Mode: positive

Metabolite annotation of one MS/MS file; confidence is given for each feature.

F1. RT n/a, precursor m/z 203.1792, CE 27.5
203.179, 100 "precursor"; 175.148, 11 "C13H19+ (C2H4 lost)"; 161.132, 27 "C12H17+ (C3H6 lost)"; 159.117, 8 "C12H15+ (C3H8 lost)"; 147.117, 72 "C11H15+ (C4H8 lost)"; 145.101, 11 "C11H13+ (C4H10 lost)"; 133.101, 58 "C10H13+ (C5H10 lost)"; 121.101, 15 "C9H13+ (C6H10 lost)"; 119.086, 51 "C9H11+ (C6H12 lost)"; 109.101, 29 "C8H13+ (C7H10 lost)"; 107.086, 24 "C8H11+ (C7H12 lost)"; 105.070, 85 "C8H9+ (C7H14 lost)"; 95.086, 37 "C7H11+"; 93.070, 14 "C7H9+"; 91.055, 17 "C7H7+"; 81.070, 27 "C6H9+"; 69.071, 13 "C5H9+"; 67.055, 13 "C5H7+"
Annotation: Composition C15H23+; not identified further.

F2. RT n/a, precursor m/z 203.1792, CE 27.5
203.179, 100 "precursor"; 185.132, 14; 175.148, 15 "C13H19+ (C2H4 lost)"; 173.132, 25 "C13H17+ (C2H6 lost)"; 161.132, 27 "C12H17+ (C3H6 lost)"; 159.117, 14 "C12H15+ (C3H8 lost)"; 147.117, 49 "C11H15+ (C4H8 lost)"; 145.101, 18 "C11H13+ (C4H10 lost)"; 133.101, 84 "C10H13+ (C5H10 lost)"; 131.085, 40 "C10H11+ (C5H12 lost)"; 121.101, 14 "C9H13+ (C6H10 lost)"; 119.086, 65 "C9H11+ (C6H12 lost)"; 109.101, 27 "C8H13+ (C7H10 lost)"; 107.086, 35 "C8H11+ (C7H12 lost)"; 105.070, 54 "C8H9+ (C7H14 lost)"; 95.086, 41 "C7H11+"; 91.055, 19 "C7H7+"; 81.070, 18 "C6H9+"
Annotation: Composition C15H23+; not identified further.

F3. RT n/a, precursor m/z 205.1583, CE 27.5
205.159, 100 "precursor"; 187.148, 43 "C14H19+ (H2O lost)"; 177.164, 52 "C13H21+ (CO lost)"; 175.148, 69 "C13H19+ (CH2O lost)"; 163.112, 52 "C11H15O+ (C3H6 lost)"; 159.117, 19 "C12H15+ (C2H6O lost)"; 149.023, 28; 145.101, 54 "C11H13+ (C3H8O lost)"; 135.117, 20 "C10H15+ (C4H6O lost)"; 133.101, 37 "C10H13+ (C4H8O lost)"; 131.086, 20 "C10H11+ (C4H10O lost)"; 121.101, 65 "C9H13+ (C5H8O lost)"; 119.086, 42 "C9H11+ (C5H10O lost)"; 107.086, 69 "C8H11+ (C6H10O lost)"; 105.070, 22 "C8H9+"; 95.086, 36 "C7H11+"; 93.070, 28 "C7H9+"; 69.071, 24 "C5H9+"
Annotation: Composition C14H21O+; not identified further.

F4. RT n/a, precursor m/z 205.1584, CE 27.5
205.159, 84 "precursor"; 187.148, 34 "C14H19+ (H2O lost)"; 177.164, 54 "C13H21+ (CO lost)"; 159.117, 26 "C12H15+ (C2H6O lost)"; 149.133, 32 "C11H17+ (C3H4O lost)"; 149.023, 99; 147.117, 100 "C11H15+ (C3H6O lost)"; 145.101, 44 "C11H13+ (C3H8O lost)"; 133.101, 24 "C10H13+ (C4H8O lost)"; 131.086, 22 "C10H11+ (C4H10O lost)"; 121.101, 66 "C9H13+ (C5H8O lost)"; 119.086, 38 "C9H11+ (C5H10O lost)"; 107.086, 69 "C8H11+ (C6H10O lost)"; 105.070, 56 "C8H9+"; 95.086, 52 "C7H11+"; 93.070, 44 "C7H9+"; 81.070, 40 "C6H9+"; 69.071, 24 "C5H9+"
Annotation: Composition C14H21O+; not identified further.

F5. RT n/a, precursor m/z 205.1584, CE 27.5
205.159, 100 "precursor"; 187.148, 50 "C14H19+ (H2O lost)"; 177.164, 41 "C13H21+ (CO lost)"; 175.148, 57 "C13H19+ (CH2O lost)"; 163.112, 88 "C11H15O+ (C3H6 lost)"; 161.132, 16 "C12H17+ (C2H4O lost)"; 145.101, 58 "C11H13+ (C3H8O lost)"; 135.117, 18 "C10H15+ (C4H6O lost)"; 133.101, 34 "C10H13+ (C4H8O lost)"; 131.085, 18 "C10H11+ (C4H10O lost)"; 121.101, 76 "C9H13+ (C5H8O lost)"; 119.086, 49 "C9H11+ (C5H10O lost)"; 107.086, 84 "C8H11+ (C6H10O lost)"; 105.070, 25 "C8H9+"; 95.086, 34 "C7H11+"; 93.070, 40 "C7H9+"; 81.071, 16 "C6H9+"; 69.071, 26 "C5H9+"
Annotation: Composition C14H21O+; not identified further.

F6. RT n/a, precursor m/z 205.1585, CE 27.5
205.159, 100 "precursor"; 187.148, 66 "C14H19+ (H2O lost)"; 177.164, 48 "C13H21+ (CO lost)"; 175.148, 69 "C13H19+ (CH2O lost)"; 159.117, 34 "C12H15+ (C2H6O lost)"; 149.023, 54; 147.117, 25 "C11H15+ (C3H6O lost)"; 145.101, 69 "C11H13+ (C3H8O lost)"; 133.101, 57 "C10H13+ (C4H8O lost)"; 131.086, 32 "C10H11+ (C4H10O lost)"; 121.101, 64 "C9H13+ (C5H8O lost)"; 119.086, 55 "C9H11+ (C5H10O lost)"; 107.086, 72 "C8H11+ (C6H10O lost)"; 105.070, 39 "C8H9+"; 95.086, 40 "C7H11+"; 93.070, 30 "C7H9+"; 91.055, 23 "C7H7+"; 69.071, 30 "C5H9+"
Annotation: Composition C14H21O+; not identified further.

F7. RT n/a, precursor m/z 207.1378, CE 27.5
207.138, 31 "precursor"; 189.127, 18 "C13H17O+ (H2O lost)"; 165.127, 11 "C11H17O+ (C2H2O lost)"; 161.132, 17 "C12H17+ (CH2O2 lost)"; 149.096, 48 "C10H13O+ (C3H6O lost)"; 147.117, 11 "C11H15+ (C2H4O2 lost)"; 123.117, 6 "C9H15+ (C4H4O2 lost)"; 123.081, 47 "C8H11O+ (C5H8O lost)"; 121.101, 16 "C9H13+ (C4H6O2 lost)"; 119.086, 23 "C9H11+ (C4H8O2 lost)"; 113.060, 6 "C6H9O2+ (C7H10 lost)"; 107.086, 15 "C8H11+"; 105.070, 14 "C8H9+"; 95.086, 100 "C7H11+"; 93.070, 12 "C7H9+"; 91.055, 6 "C7H7+"; 85.065, 9 "C5H9O+"; 67.055, 29 "C5H7+"
Annotation: Composition C13H19O2+; not identified further.
Structure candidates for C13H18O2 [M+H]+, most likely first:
  0.08 4-Oxo-b-ionone, CC(=O)C=CC1=C(C)C(=O)CCC1(C)C
  0.05 3,5,5-trimethyl-4-[(E)-3-oxobut-1-enyl]cyclohex-2-en-1-one, CC(=O)C=CC1C(C)=CC(=O)CC1(C)C
  0.87 not listed

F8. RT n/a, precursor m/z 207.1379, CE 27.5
207.138, 66 "precursor"; 189.127, 49 "C13H17O+ (H2O lost)"; 171.117, 22 "C13H15+ (2 H2O lost)"; 165.127, 28 "C11H17O+ (C2H2O lost)"; 161.132, 18 "C12H17+ (CH2O2 lost)"; 149.096, 38 "C10H13O+ (C3H6O lost)"; 147.117, 41 "C11H15+ (C2H4O2 lost)"; 133.101, 17 "C10H13+ (C3H6O2 lost)"; 123.081, 21 "C8H11O+ (C5H8O lost)"; 121.101, 23 "C9H13+ (C4H6O2 lost)"; 119.086, 29 "C9H11+ (C4H8O2 lost)"; 111.081, 75 "C7H11O+ (C6H8O lost)"; 109.065, 100 "C7H9O+ (C6H10O lost)"; 107.086, 23 "C8H11+"; 105.070, 20 "C8H9+"; 97.065, 23 "C6H9O+"; 85.065, 19 "C5H9O+"; 85.029, 19 "C4H5O2+"
Annotation: Composition C13H19O2+; not identified further.
Structure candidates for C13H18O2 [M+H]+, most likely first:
  0.06 4-Oxo-b-ionone, CC(=O)C=CC1=C(C)C(=O)CCC1(C)C
  0.04 CC1=CCC2(O1)C(C)=CC(=O)CC2(C)C
  0.04 3,5,5-trimethyl-4-[(E)-3-oxobut-1-enyl]cyclohex-3-en-1-one, CC(=O)C=CC1=C(C)CC(=O)CC1(C)C
  0.86 not listed

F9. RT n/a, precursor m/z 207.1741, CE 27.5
207.174, 78 "precursor"; 189.164, 100 "C14H21+ (H2O lost)"; 147.117, 45 "C11H15+ (C3H8O lost)"; 135.117, 85 "C10H15+ (C4H8O lost)"; 133.101, 47 "C10H13+ (C4H10O lost)"; 121.101, 21 "C9H13+ (C5H10O lost)"; 119.086, 50 "C9H11+ (C5H12O lost)"; 109.101, 17 "C8H13+ (C6H10O lost)"; 107.086, 65 "C8H11+"; 105.070, 30 "C8H9+"; 95.086, 53 "C7H11+"; 93.070, 46 "C7H9+"; 91.055, 25 "C7H7+"; 81.070, 38 "C6H9+"; 79.055, 25 "C6H7+"; 69.071, 16 "C5H9+"; 67.055, 34 "C5H7+"; 55.055, 15 "C4H7+"
Annotation: Composition C14H23O+; not identified further.

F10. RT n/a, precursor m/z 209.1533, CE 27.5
209.153, 59 "precursor"; 165.127, 100 "C11H17O+ (C2H4O lost)"; 149.132, 9 "C11H17+ (C2H4O2 lost)"; 149.096, 12 "C10H13O+ (C3H8O lost)"; 149.060, 10; 123.117, 7 "C9H15+ (C4H6O2 lost)"; 123.080, 11 "C8H11O+ (C5H10O lost)"; 121.101, 15 "C9H13+ (C4H8O2 lost)"; 121.065, 9 "C8H9O+ (C5H12O lost)"; 109.065, 12 "C7H9O+"; 107.086, 11 "C8H11+"; 95.086, 8 "C7H11+"; 95.050, 10 "C6H7O+"; 93.070, 7 "C7H9+"; 91.055, 7 "C7H7+"; 81.070, 10 "C6H9+"; 81.034, 11 "C5H5O+"; 69.034, 11 "C4H5O+"
Annotation: Composition C13H21O2+; not identified further.

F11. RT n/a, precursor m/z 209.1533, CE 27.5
209.153, 90 "precursor"; 191.143, 33 "C13H19O+ (H2O lost)"; 165.127, 100 "C11H17O+ (C2H4O lost)"; 163.112, 10 "C11H15O+ (C2H6O lost)"; 149.132, 11 "C11H17+ (C2H4O2 lost)"; 149.096, 16 "C10H13O+ (C3H8O lost)"; 125.096, 17 "C8H13O+ (C5H8O lost)"; 123.081, 15 "C8H11O+ (C5H10O lost)"; 121.101, 21 "C9H13+ (C4H8O2 lost)"; 109.065, 21 "C7H9O+"; 107.086, 28 "C8H11+"; 105.070, 12 "C8H9+"; 95.086, 13 "C7H11+"; 95.050, 14 "C6H7O+"; 93.070, 14 "C7H9+"; 81.070, 18 "C6H9+"; 81.034, 10 "C5H5O+"; 69.034, 18 "C4H5O+"
Annotation: Composition C13H21O2+; not identified further.

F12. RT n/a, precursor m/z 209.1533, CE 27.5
209.153, 67 "precursor"; 191.143, 88 "C13H19O+ (H2O lost)"; 173.132, 33 "C13H17+ (2 H2O lost)"; 163.148, 21 "C12H19+ (CH2O2 lost)"; 151.112, 100 "C10H15O+ (C3H6O lost)"; 149.132, 22 "C11H17+ (C2H4O2 lost)"; 149.096, 51 "C10H13O+ (C3H8O lost)"; 135.080, 21 "C9H11O+ (C4H10O lost)"; 133.101, 31 "C10H13+ (C3H8O2 lost)"; 121.101, 43 "C9H13+ (C4H8O2 lost)"; 121.065, 20 "C8H9O+ (C5H12O lost)"; 109.101, 23 "C8H13+"; 107.086, 52 "C8H11+"; 99.081, 19 "C6H11O+"; 95.086, 40 "C7H11+"; 93.070, 26 "C7H9+"; 81.070, 20 "C6H9+"; 69.071, 19 "C5H9+"
Annotation: Composition C13H21O2+; not identified further.

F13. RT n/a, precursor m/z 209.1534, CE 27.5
209.153, 100 "precursor"; 191.143, 45 "C13H19O+ (H2O lost)"; 165.127, 71 "C11H17O+ (C2H4O lost)"; 163.112, 32 "C11H15O+ (C2H6O lost)"; 149.060, 43; 137.096, 47 "C9H13O+ (C4H8O lost)"; 135.080, 29 "C9H11O+ (C4H10O lost)"; 133.101, 58 "C10H13+ (C3H8O2 lost)"; 121.101, 41 "C9H13+ (C4H8O2 lost)"; 121.065, 44 "C8H9O+ (C5H12O lost)"; 109.065, 63 "C7H9O+"; 107.086, 74 "C8H11+"; 105.070, 30 "C8H9+"; 95.050, 34 "C6H7O+"; 93.070, 42 "C7H9+"; 91.055, 31 "C7H7+"; 81.070, 41 "C6H9+"; 79.055, 27 "C6H7+"
Annotation: Composition C13H21O2+; not identified further.

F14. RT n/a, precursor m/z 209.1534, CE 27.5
209.153, 91 "precursor"; 191.143, 100 "C13H19O+ (H2O lost)"; 173.132, 25 "C13H17+ (2 H2O lost)"; 165.127, 11 "C11H17O+ (C2H4O lost)"; 153.091, 16 "C9H13O2+ (C4H8 lost)"; 149.096, 11 "C10H13O+ (C3H8O lost)"; 135.080, 17 "C9H11O+ (C4H10O lost)"; 133.101, 9 "C10H13+ (C3H8O2 lost)"; 131.085, 8 "C10H11+ (C3H10O2 lost)"; 125.096, 60 "C8H13O+ (C5H8O lost)"; 121.101, 13 "C9H13+ (C4H8O2 lost)"; 109.065, 11 "C7H9O+"; 107.086, 24 "C8H11+"; 95.086, 10 "C7H11+"; 83.050, 15 "C5H7O+"; 81.071, 10 "C6H9+"; 69.034, 20 "C4H5O+"; 67.055, 8 "C5H7+"
Annotation: Composition C13H21O2+; not identified further.

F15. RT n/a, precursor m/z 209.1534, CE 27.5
209.154, 28 "precursor"; 191.143, 35 "C13H19O+ (H2O lost)"; 173.133, 12 "C13H17+ (2 H2O lost)"; 151.112, 10 "C10H15O+ (C3H6O lost)"; 149.133, 19 "C11H17+ (C2H4O2 lost)"; 137.096, 68 "C9H13O+ (C4H8O lost)"; 135.080, 26 "C9H11O+ (C4H10O lost)"; 133.101, 100 "C10H13+ (C3H8O2 lost)"; 125.096, 18 "C8H13O+ (C5H8O lost)"; 121.101, 21 "C9H13+ (C4H8O2 lost)"; 109.102, 9 "C8H13+"; 109.065, 17 "C7H9O+"; 107.086, 32 "C8H11+"; 105.070, 9 "C8H9+"; 91.055, 10 "C7H7+"; 81.071, 17 "C6H9+"; 79.055, 8 "C6H7+"; 69.034, 12 "C4H5O+"
Annotation: Composition C13H21O2+; not identified further.
Structure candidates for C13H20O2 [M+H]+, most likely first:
  0.35 CC1=CC(=O)CC(C)(C)C1C=CC(C)O
  0.65 not listed

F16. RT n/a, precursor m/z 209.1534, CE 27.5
209.153, 29 "precursor"; 191.143, 100 "C13H19O+ (H2O lost)"; 173.132, 20 "C13H17+ (2 H2O lost)"; 149.132, 16 "C11H17+ (C2H4O2 lost)"; 149.096, 13 "C10H13O+ (C3H8O lost)"; 149.060, 16; 147.117, 30 "C11H15+ (C2H6O2 lost)"; 145.101, 11 "C11H13+ (C2H8O2 lost)"; 135.080, 14 "C9H11O+ (C4H10O lost)"; 133.101, 10 "C10H13+ (C3H8O2 lost)"; 131.086, 10 "C10H11+ (C3H10O2 lost)"; 121.101, 11 "C9H13+ (C4H8O2 lost)"; 121.065, 20 "C8H9O+ (C5H12O lost)"; 109.065, 18 "C7H9O+"; 107.086, 25 "C8H11+"; 95.086, 10 "C7H11+"; 93.070, 20 "C7H9+"; 91.055, 13 "C7H7+"
Annotation: Composition C13H21O2+; not identified further.

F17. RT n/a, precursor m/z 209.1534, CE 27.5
209.154, 100 "precursor"; 191.143, 92 "C13H19O+ (H2O lost)"; 173.133, 30 "C13H17+ (2 H2O lost)"; 165.127, 29 "C11H17O+ (C2H4O lost)"; 153.091, 45 "C9H13O2+ (C4H8 lost)"; 135.080, 18 "C9H11O+ (C4H10O lost)"; 133.101, 50 "C10H13+ (C3H8O2 lost)"; 125.096, 31 "C8H13O+ (C5H8O lost)"; 121.101, 32 "C9H13+ (C4H8O2 lost)"; 109.101, 18 "C8H13+"; 109.065, 71 "C7H9O+"; 107.086, 37 "C8H11+"; 105.070, 19 "C8H9+"; 97.065, 22 "C6H9O+"; 95.086, 21 "C7H11+"; 95.050, 55 "C6H7O+"; 93.070, 22 "C7H9+"; 81.071, 25 "C6H9+"
Annotation: Composition C13H21O2+; not identified further.

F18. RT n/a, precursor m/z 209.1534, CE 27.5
209.153, 16 "precursor"; 191.143, 51 "C13H19O+ (H2O lost)"; 173.133, 16 "C13H17+ (2 H2O lost)"; 151.112, 100 "C10H15O+ (C3H6O lost)"; 149.132, 23 "C11H17+ (C2H4O2 lost)"; 149.096, 12 "C10H13O+ (C3H8O lost)"; 135.080, 12 "C9H11O+ (C4H10O lost)"; 133.101, 14 "C10H13+ (C3H8O2 lost)"; 125.096, 12 "C8H13O+ (C5H8O lost)"; 121.101, 37 "C9H13+ (C4H8O2 lost)"; 109.102, 16 "C8H13+"; 107.086, 38 "C8H11+"; 95.086, 26 "C7H11+"; 93.070, 11 "C7H9+"; 83.050, 12 "C5H7O+"; 81.070, 12 "C6H9+"; 69.071, 14 "C5H9+"; 69.034, 10 "C4H5O+"
Annotation: Composition C13H21O2+; not identified further.

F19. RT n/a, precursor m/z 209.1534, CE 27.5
209.153, 98 "precursor"; 191.143, 100 "C13H19O+ (H2O lost)"; 173.133, 24 "C13H17+ (2 H2O lost)"; 165.127, 9 "C11H17O+ (C2H4O lost)"; 153.091, 16 "C9H13O2+ (C4H8 lost)"; 149.096, 9 "C10H13O+ (C3H8O lost)"; 135.080, 17 "C9H11O+ (C4H10O lost)"; 133.101, 9 "C10H13+ (C3H8O2 lost)"; 131.085, 9 "C10H11+ (C3H10O2 lost)"; 125.096, 59 "C8H13O+ (C5H8O lost)"; 121.101, 12 "C9H13+ (C4H8O2 lost)"; 109.065, 11 "C7H9O+"; 107.086, 25 "C8H11+"; 95.086, 10 "C7H11+"; 83.050, 18 "C5H7O+"; 81.070, 10 "C6H9+"; 69.034, 19 "C4H5O+"; 67.055, 9 "C5H7+"
Annotation: Composition C13H21O2+; not identified further.

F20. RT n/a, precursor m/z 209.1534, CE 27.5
209.153, 52 "precursor"; 191.143, 100 "C13H19O+ (H2O lost)"; 173.132, 49 "C13H17+ (2 H2O lost)"; 151.112, 33 "C10H15O+ (C3H6O lost)"; 149.096, 73 "C10H13O+ (C3H8O lost)"; 149.060, 31; 135.117, 51 "C10H15+ (C3H6O2 lost)"; 135.080, 54 "C9H11O+ (C4H10O lost)"; 133.101, 65 "C10H13+ (C3H8O2 lost)"; 123.081, 33 "C8H11O+ (C5H10O lost)"; 121.101, 66 "C9H13+ (C4H8O2 lost)"; 121.065, 31 "C8H9O+ (C5H12O lost)"; 111.081, 31 "C7H11O+ (C6H10O lost)"; 109.065, 36 "C7H9O+"; 107.086, 81 "C8H11+"; 95.086, 51 "C7H11+"; 93.070, 43 "C7H9+"; 71.050, 56 "C4H7O+"
Annotation: Composition C13H21O2+; not identified further.

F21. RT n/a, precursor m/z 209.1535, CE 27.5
209.153, 12 "precursor"; 191.143, 30 "C13H19O+ (H2O lost)"; 173.132, 9 "C13H17+ (2 H2O lost)"; 151.112, 17 "C10H15O+ (C3H6O lost)"; 149.060, 6; 135.080, 28 "C9H11O+ (C4H10O lost)"; 133.101, 10 "C10H13+ (C3H8O2 lost)"; 131.086, 7 "C10H11+ (C3H10O2 lost)"; 123.080, 10 "C8H11O+ (C5H10O lost)"; 121.101, 9 "C9H13+ (C4H8O2 lost)"; 109.101, 12 "C8H13+"; 109.065, 100 "C7H9O+"; 107.086, 12 "C8H11+"; 95.086, 8 "C7H11+"; 95.050, 6 "C6H7O+"; 93.070, 8 "C7H9+"; 91.055, 7 "C7H7+"; 81.070, 8 "C6H9+"
Annotation: Composition C13H21O2+; not identified further.

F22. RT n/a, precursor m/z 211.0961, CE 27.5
211.096, 16 "precursor"; 193.086, 6 "C11H13O3+ (H2O lost)"; 179.070, 100 "C10H11O3+ (CH4O lost)"; 167.070, 9 "C9H11O3+ (C2H4O lost)"; 163.148, 5; 151.075, 24 "C9H11O2+ (C2H4O2 lost)"; 147.044, 4; 135.117, 4; 133.065, 4 "C9H9O+ (C2H6O3 lost)"; 123.044, 42 "C7H7O2+ (C4H8O2 lost)"; 119.049, 5 "C8H7O+ (C3H8O3 lost)"; 105.070, 7 "C8H9+"; 95.086, 5 "C7H11+"; 95.050, 5 "C6H7O+"; 93.070, 5 "C7H9+"; 91.055, 7 "C7H7+"; 81.071, 4 "C6H9+"; 79.055, 5 "C6H7+"
Annotation: Composition C11H15O4+; not identified further.

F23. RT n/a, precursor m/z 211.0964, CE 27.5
211.096, 62 "precursor"; 193.086, 100 "C11H13O3+ (H2O lost)"; 179.070, 14 "C10H11O3+ (CH4O lost)"; 175.148, 13; 167.070, 88 "C9H11O3+ (C2H4O lost)"; 165.091, 19 "C10H13O2+ (CH2O2 lost)"; 149.060, 17 "C9H9O2+ (C2H6O2 lost)"; 135.117, 22; 127.075, 42 "C7H11O2+ (C4H4O2 lost)"; 123.117, 19 "C9H15+ (C2O4 lost)"; 123.080, 16 "C8H11O+ (C3H4O3 lost)"; 123.044, 53 "C7H7O2+ (C4H8O2 lost)"; 109.065, 36 "C7H9O+"; 95.086, 16 "C7H11+"; 93.070, 15 "C7H9+"; 85.065, 88 "C5H9O+"; 81.071, 26 "C6H9+"; 67.055, 49 "C5H7+"
Annotation: Likely formula C11H14O4 ([M+H]+, ion C11H15O4+).
Structure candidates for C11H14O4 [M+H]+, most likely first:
  0.10 1-(2,4,6-trihydroxyphenyl)pentan-1-one, CCCCC(=O)c1c(O)cc(O)cc1O
  0.05 2-methylbutanoyl phloroglucinol, CCC(C)C(=O)c1c(O)cc(O)cc1O
  0.85 not listed

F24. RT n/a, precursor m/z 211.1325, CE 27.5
211.132, 24 "precursor"; 193.122, 54 "C12H17O2+ (H2O lost)"; 175.112, 20 "C12H15O+ (2 H2O lost)"; 157.101, 17 "C12H13+ (3 H2O lost)"; 147.117, 18 "C11H15+ (CH2O2 + H2O lost)"; 119.086, 21 "C9H11+ (C3H8O3 lost)"; 111.081, 16 "C7H11O+"; 105.070, 27 "C8H9+"; 95.050, 36 "C6H7O+"; 93.070, 21 "C7H9+"; 91.055, 32 "C7H7+"; 83.086, 34 "C6H11+"; 83.050, 63 "C5H7O+"; 81.070, 38 "C6H9+"; 81.034, 100 "C5H5O+"; 79.055, 29 "C6H7+"; 67.055, 35 "C5H7+"; 55.055, 43 "C4H7+"
Annotation: Composition C12H19O3+; not identified further.
Structure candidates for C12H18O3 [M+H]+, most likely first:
  0.47 2-furan-octanoic acid, O=C(O)CCCCCCCc1ccco1
  0.53 not listed

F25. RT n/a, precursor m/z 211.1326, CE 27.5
211.133, 31 "precursor"; 193.122, 62 "C12H17O2+ (H2O lost)"; 175.112, 24 "C12H15O+ (2 H2O lost)"; 157.101, 20 "C12H13+ (3 H2O lost)"; 147.117, 16 "C11H15+ (CH2O2 + H2O lost)"; 119.086, 22 "C9H11+ (C3H8O3 lost)"; 111.081, 14 "C7H11O+"; 105.070, 23 "C8H9+"; 95.050, 41 "C6H7O+"; 93.070, 17 "C7H9+"; 91.055, 33 "C7H7+"; 83.086, 39 "C6H11+"; 83.050, 56 "C5H7O+"; 81.070, 42 "C6H9+"; 81.034, 100 "C5H5O+"; 79.055, 29 "C6H7+"; 67.055, 29 "C5H7+"; 55.055, 36 "C4H7+"
Annotation: Composition C12H19O3+; not identified further.

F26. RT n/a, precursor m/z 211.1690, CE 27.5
211.169, 37 "precursor"; 193.159, 41 "C13H21O+ (H2O lost)"; 175.148, 62 "C13H19+ (2 H2O lost)"; 167.070, 43; 137.096, 91 "C9H13O+ (C4H10O lost)"; 135.117, 58 "C10H15+ (C3H8O2 lost)"; 133.101, 40 "C10H13+ (C3H10O2 lost)"; 123.081, 41 "C8H11O+ (C5H12O lost)"; 121.101, 26 "C9H13+ (C4H10O2 lost)"; 119.086, 44; 111.081, 38 "C7H11O+"; 109.101, 100 "C8H13+"; 107.086, 32 "C8H11+"; 95.086, 52 "C7H11+"; 93.070, 19 "C7H9+"; 81.070, 30 "C6H9+"; 67.055, 24 "C5H7+"; 55.055, 19 "C4H7+"
Annotation: Composition C13H23O2+; not identified further.

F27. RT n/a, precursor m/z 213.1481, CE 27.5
195.117, 76; 185.132, 41; 180.093, 31; 171.117, 29; 171.080, 20; 165.070, 27; 157.101, 56; 155.085, 25; 149.132, 26 "C11H17+ (CH2O2 + H2O lost)"; 143.085, 56 "C11H11+ (CH10O3 lost)"; 107.086, 22 "C8H11+"; 93.070, 43 "C7H9+"; 83.050, 100 "C5H7O+"; 81.070, 57 "C6H9+"; 79.055, 24 "C6H7+"; 67.055, 44 "C5H7+"; 57.071, 37 "C4H9+"; 55.055, 30 "C4H7+"
Annotation: Composition C12H21O3+; not identified further.

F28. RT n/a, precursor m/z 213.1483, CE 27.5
213.149, 100 "precursor"; 195.138, 35 "C12H19O2+ (H2O lost)"; 195.117, 38; 185.132, 20; 180.093, 16; 157.101, 20; 143.085, 24 "C11H11+ (CH10O3 lost)"; 125.096, 26 "C8H13O+ (C4H8O2 lost)"; 107.086, 19 "C8H11+"; 97.102, 42 "C7H13+"; 97.065, 65 "C6H9O+"; 93.070, 17 "C7H9+"; 83.086, 29 "C6H11+"; 81.070, 25 "C6H9+"; 79.055, 16 "C6H7+"; 71.050, 52 "C4H7O+"; 67.055, 19 "C5H7+"; 55.055, 47 "C4H7+"
Annotation: Composition C12H21O3+; not identified further.

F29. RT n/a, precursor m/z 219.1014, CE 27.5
219.101, 100 "precursor"; 201.091, 28 "C13H13O2+ (H2O lost)"; 189.091, 77 "C12H13O2+ (CH2O lost)"; 186.068, 14 "C12H10O2+•"; 175.075, 10 "C11H11O2+ (C2H4O lost)"; 174.068, 58 "C11H10O2+•"; 169.065, 11 "C12H9O+ (CH6O2 lost)"; 159.080, 20 "C11H11O+ (C2H4O2 lost)"; 158.073, 16 "C11H10O+•"; 157.065, 15 "C11H9O+ (C2H6O2 lost)"; 141.070, 26 "C11H9+ (C2H6O3 lost)"; 131.086, 29 "C10H11+ (C3H4O3 lost)"; 129.070, 28 "C10H9+ (C3H6O3 lost)"; 128.062, 7; 121.101, 12 "C9H13+ (C4H2O3 lost)"; 105.070, 7 "C8H9+"; 91.055, 10 "C7H7+"; 81.071, 8 "C6H9+"
Annotation: Composition C13H15O3+; not identified further.
